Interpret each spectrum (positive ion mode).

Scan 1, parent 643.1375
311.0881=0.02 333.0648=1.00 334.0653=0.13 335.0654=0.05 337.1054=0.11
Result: Ion formula C24H28N8NaO8S2+; adduct and structure open. (p = 0.98). It comes off at 3.2 min.

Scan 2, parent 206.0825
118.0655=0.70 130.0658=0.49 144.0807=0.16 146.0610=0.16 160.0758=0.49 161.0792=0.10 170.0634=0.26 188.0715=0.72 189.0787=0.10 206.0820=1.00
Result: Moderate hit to Indolelactic acid, O=C(O)C(O)Cc1c[nH]c2ccccc12; C11H11NO3 as [M+H]+. The formula is firmer than the structure. Class: Indoles and derivatives. It comes off at 2.9 min.
Peaks: m/z 118.0655 C8H8N+ (loss of C3H4O3) | m/z 130.0658 C9H8N+ (loss of C2H4O3) | m/z 144.0807 C10H10N+ (loss of CH2O3) | m/z 146.0610 C9H8NO+ (loss of C2H4O2) | m/z 160.0758 C10H10NO+ (loss of CH2O2) | m/z 188.0715 C11H10NO2+ (loss of H2O) | m/z 189.0787 C11H11NO2+• | m/z 206.0820 C11H12NO3+ (precursor)

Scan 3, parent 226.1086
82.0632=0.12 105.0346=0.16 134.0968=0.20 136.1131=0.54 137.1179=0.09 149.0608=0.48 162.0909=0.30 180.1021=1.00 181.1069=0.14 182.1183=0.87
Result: Ion C11H16NO4+, likely [M+H]+ of C11H15NO4; structure open. (p = 0.97). It comes off at 3.2 min.
Peaks: m/z 105.0346 C7H5O+ | m/z 134.0968 C9H12N+ (loss of C2H4O4) | m/z 136.1131 C9H14N+ (loss of C2H2O4) | m/z 149.0608 C9H9O2+ (loss of C2H7NO2) | m/z 180.1021 C10H14NO2+ (loss of CH2O2) | m/z 182.1183 C10H16NO2+ (loss of CO2)

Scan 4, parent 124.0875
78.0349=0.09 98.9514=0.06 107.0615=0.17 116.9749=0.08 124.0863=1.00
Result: Ion C6H10N3+, likely [M+H]+ of C6H9N3; structure open. (p = 0.97). It comes off at 7.4 min.
Peaks: m/z 78.0349 C5H4N+ (loss of CH6N2) | m/z 107.0615 C6H7N2+ (loss of NH3) | m/z 124.0863 C6H10N3+ (precursor)
Ranked candidates for C6H9N3 [M+H]+: 0.34 benzene-1,3,5-triamine, Nc1cc(N)cc(N)c1 | 0.10 benzene-1,2,4-triamine, Nc1ccc(N)c(N)c1 | 0.03 CC(=N)C=C(N)C=C=N | 0.53 not listed

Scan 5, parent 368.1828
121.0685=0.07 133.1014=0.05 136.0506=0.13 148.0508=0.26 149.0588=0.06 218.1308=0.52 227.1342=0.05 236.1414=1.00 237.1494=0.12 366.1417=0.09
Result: Ion C17H26N3O6+, likely [M+H]+ of C17H25N3O6; structure open. Likely class: Pyrimidine nucleosides. (p = 0.91). It comes off at 2.9 min.
Peaks: m/z 133.1014 C10H13+ | m/z 136.0506 C6H6N3O+ | m/z 148.0508 C7H6N3O+ | m/z 218.1308 C12H16N3O+ | m/z 236.1414 C12H18N3O2+ | m/z 237.1494 C14H21O3+
Ranked candidates for C17H25N3O6 [M+H]+: 0.15 CCCCCC(O)c1cnc2ccn(C3OC(CO)C(O)C3O)c(=O)n12 (in silico) | 0.85 not listed

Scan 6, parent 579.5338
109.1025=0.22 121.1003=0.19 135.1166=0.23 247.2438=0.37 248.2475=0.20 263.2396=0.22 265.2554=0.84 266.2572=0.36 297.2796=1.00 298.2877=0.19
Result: Best ion formula, uncertain: C37H71O4+. (p = 0.61). It comes off at 9.9 min.
Peaks: m/z 109.1025 C8H13+ | m/z 135.1166 C10H15+ | m/z 247.2438 C18H31+ | m/z 263.2396 C18H31O+ | m/z 265.2554 C18H33O+ | m/z 297.2796 C19H37O2+

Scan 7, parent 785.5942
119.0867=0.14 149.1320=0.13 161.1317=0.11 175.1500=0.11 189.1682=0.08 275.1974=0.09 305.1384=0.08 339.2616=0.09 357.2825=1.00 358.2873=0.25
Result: Ion formula C48H81O8+; adduct and structure open. (p = 0.98). It comes off at 4.6 min.
Peaks: m/z 119.0867 C9H11+ | m/z 149.1320 C11H17+ | m/z 175.1500 C13H19+ | m/z 305.1384 C17H21O5+ | m/z 357.2825 C24H37O2+

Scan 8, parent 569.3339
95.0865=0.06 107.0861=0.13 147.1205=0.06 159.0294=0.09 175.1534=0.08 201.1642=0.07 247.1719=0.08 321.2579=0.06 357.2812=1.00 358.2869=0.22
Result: Formula C30H48O10, ion [M+H]+. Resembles 23-carboxy-7-hydroxy-24-norcholan-3-yl b-D-glucopyranosiduronic acid (C(CC(=O)O)C(C)C1CCC2C3C(O)CC4CC(OC5OC(C(=O)O)C(O)C(O)C5O)CCC4(C)C3CCC12C) but not peak for peak; possibly an isomer. Could also be CC(CCC(=O)O)C1CCC2C3CCC4CC(OC5OC(C(=O)O)C(O)C(O)C5O)CCC4(C)C3CC(O)C12C. Compound class: Steroids and steroid derivatives. It comes off at 3.9 min.
Peaks: m/z 107.0861 C8H11+ | m/z 159.0294 C6H7O5+ | m/z 201.1642 C15H21+ | m/z 247.1719 C16H23O2+ | m/z 357.2812 C24H37O2+

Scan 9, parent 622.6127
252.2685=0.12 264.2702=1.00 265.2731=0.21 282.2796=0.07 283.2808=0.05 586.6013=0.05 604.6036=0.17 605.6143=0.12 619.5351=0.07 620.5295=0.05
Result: ceramide; Cer 18:1;O2/22:0; C40H79NO3; [M+H]+. It comes off at 9.4 min.
Peaks: m/z 252.2685 C17H34N+ | m/z 264.2702 C18H34N+ | m/z 282.2796 C18H36NO+ | m/z 604.6036 C40H78NO2+ (loss of H2O)

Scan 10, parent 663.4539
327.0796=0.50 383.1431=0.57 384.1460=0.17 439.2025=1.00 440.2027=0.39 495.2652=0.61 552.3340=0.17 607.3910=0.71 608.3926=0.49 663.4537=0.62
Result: C42H63O4P, [M+H]+: Tris(2,4-di-tert-butylphenyl)phosphate or an isomer (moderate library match). CC(C)(C)c1ccc(OP(=O)(Oc2ccc(C(C)(C)C)cc2C(C)(C)C)Oc2ccc(C(C)(C)C)cc2C(C)(C)C)c(C(C)(C)C)c1. Compound class: Organic phosphoric acids and derivatives. It comes off at 9.1 min.
Peaks: m/z 327.0796 C18H16O4P+ | m/z 383.1431 C22H24O4P+ | m/z 439.2025 C26H32O4P+ | m/z 495.2652 C30H40O4P+ | m/z 607.3910 C38H56O4P+ (loss of C4H8) | m/z 663.4537 C42H64O4P+ (precursor)

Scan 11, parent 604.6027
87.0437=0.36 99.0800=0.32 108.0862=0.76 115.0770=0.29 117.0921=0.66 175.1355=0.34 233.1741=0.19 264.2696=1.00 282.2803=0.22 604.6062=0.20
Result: Head-group and chain ions give ceramide: Cer 18:1;O2/22:0, C40H79NO3, [M+H-H2O]+. It comes off at 9.6 min.
Peaks: m/z 87.0437 C4H7O2+ | m/z 99.0800 C6H11O+ | m/z 115.0770 C6H11O2+ | m/z 117.0921 C6H13O2+ | m/z 175.1355 C12H17N+• | m/z 264.2696 C18H34N+ | m/z 282.2803 C18H36NO+ | m/z 604.6062 C40H78NO2+ (precursor)

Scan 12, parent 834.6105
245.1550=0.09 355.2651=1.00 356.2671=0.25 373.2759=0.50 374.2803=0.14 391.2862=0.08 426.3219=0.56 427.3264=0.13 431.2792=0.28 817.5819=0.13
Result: Ion formula C48H84NO10+; adduct and structure open. Likely class: Steroids and steroid derivatives. (p = 0.97). It comes off at 3.9 min.
Peaks: m/z 245.1550 C16H21O2+ | m/z 355.2651 C24H35O2+ | m/z 373.2759 C24H37O3+ | m/z 391.2862 C24H39O4+ | m/z 426.3219 C24H44NO5+ | m/z 431.2792 C26H39O5+ | m/z 817.5819 C48H81O10+ (loss of NH3)

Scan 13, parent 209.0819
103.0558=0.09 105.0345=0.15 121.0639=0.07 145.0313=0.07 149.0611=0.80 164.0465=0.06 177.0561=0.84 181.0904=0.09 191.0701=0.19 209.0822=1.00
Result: Ion formula C11H13O4+; adduct and structure open. (p = 1.00). It comes off at 3.0 min.
Peaks: m/z 105.0345 C7H5O+ | m/z 149.0611 C9H9O2+ (loss of C2H4O2) | m/z 177.0561 C10H9O3+ (loss of CH4O) | m/z 191.0701 C11H11O3+ (loss of H2O) | m/z 209.0822 C11H13O4+ (precursor)

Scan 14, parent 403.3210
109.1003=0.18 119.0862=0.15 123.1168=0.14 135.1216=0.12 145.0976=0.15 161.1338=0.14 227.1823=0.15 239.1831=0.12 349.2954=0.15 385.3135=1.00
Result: Ion formula C26H43O3+; adduct and structure open. (p = 0.99). It comes off at 3.8 min.
Peaks: m/z 119.0862 C9H11+ | m/z 123.1168 C9H15+ | m/z 161.1338 C12H17+ | m/z 385.3135 C26H41O2+ (loss of H2O)

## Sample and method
Organism: Homo sapiens
MS platform: maXis
This injection: extract: 90% EtOH; treatment: antibiotic use within <1 week; material: stool; clinical group: vaginal birth
Data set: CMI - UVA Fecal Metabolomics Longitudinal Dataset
